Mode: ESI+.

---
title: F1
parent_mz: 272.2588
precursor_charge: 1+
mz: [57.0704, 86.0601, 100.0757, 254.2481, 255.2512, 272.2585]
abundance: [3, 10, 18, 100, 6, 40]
Likely formula C16H33NO2 ([M+H]+, ion C16H34NO2+). Estimated probability 0.81. Retention time: 309 s.
Chance of each structure for C16H33NO2 [M+H]+: CCCCCCCCCCCCN1CCOC(O)C1 (in silico) 0.11 | none of these 0.89
Peak assignments: m/z 86.0601 C4H8NO+ | m/z 100.0757 C5H10NO+ | m/z 254.2481 C16H32NO+ (loss of H2O) | m/z 272.2585 C16H34NO2+ (precursor)

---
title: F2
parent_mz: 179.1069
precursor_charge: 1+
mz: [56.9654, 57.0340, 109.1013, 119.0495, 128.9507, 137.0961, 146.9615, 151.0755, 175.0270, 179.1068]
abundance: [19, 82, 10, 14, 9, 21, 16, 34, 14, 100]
Likely formula C11H14O2 ([M+H]+, ion C11H15O2+). Estimated probability 0.92. Retention time: 304 s.
Peak assignments: m/z 57.0340 C3H5O+ | m/z 109.1013 C8H13+ (loss of C3H2O2) | m/z 119.0495 C8H7O+ (loss of C3H8O) | m/z 137.0961 C9H13O+ (loss of C2H2O) | m/z 151.0755 C9H11O2+ (loss of C2H4) | m/z 179.1068 C11H15O2+ (precursor)

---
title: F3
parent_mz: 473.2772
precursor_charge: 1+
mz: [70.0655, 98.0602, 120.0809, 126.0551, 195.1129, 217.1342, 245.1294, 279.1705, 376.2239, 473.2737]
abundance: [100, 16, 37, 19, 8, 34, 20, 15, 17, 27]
Likely formula C25H36N4O5 ([M+H]+, ion C25H37N4O5+). Class: Polypeptides. Estimated probability 1.00. Retention time: 262 s.
Chance of each structure for C25H36N4O5 [M+H]+: CC(C)CC(NC(=O)C(Cc1ccccc1)NC(=O)C1CCCN1C(=O)C1CCCN1)C(=O)O (in silico) 0.16 | CCC(C)C(NC(=O)C(Cc1ccccc1)NC(=O)C1CCCN1C(=O)C1CCCN1)C(=O)O (in silico) 0.07 | none of these 0.77
Peak assignments: m/z 70.0655 C4H8N+ | m/z 98.0602 C5H8NO+ | m/z 120.0809 C8H10N+ | m/z 126.0551 C6H8NO2+ | m/z 195.1129 C10H15N2O2+ | m/z 217.1342 C13H17N2O+ | m/z 245.1294 C14H17N2O2+ | m/z 279.1705 C15H23N2O3+ | m/z 376.2239 C20H30N3O4+ (loss of C5H7NO) | m/z 473.2737 C25H37N4O5+ (precursor)

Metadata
Source: Pseudomonas psychrophila
Acquired on: Q Exactive
Preparation in this study: Bacterial SPE extracts; C18 reversed-phase UHPLC, Thermo Q Exactive, positive polarity LC-MS/MS.
Sample: method: C18 RP, positive, Q Exactive
Dataset: Pseudomonas psychrophila strain JB418 W and M
Tags: bacteria, cheese culture
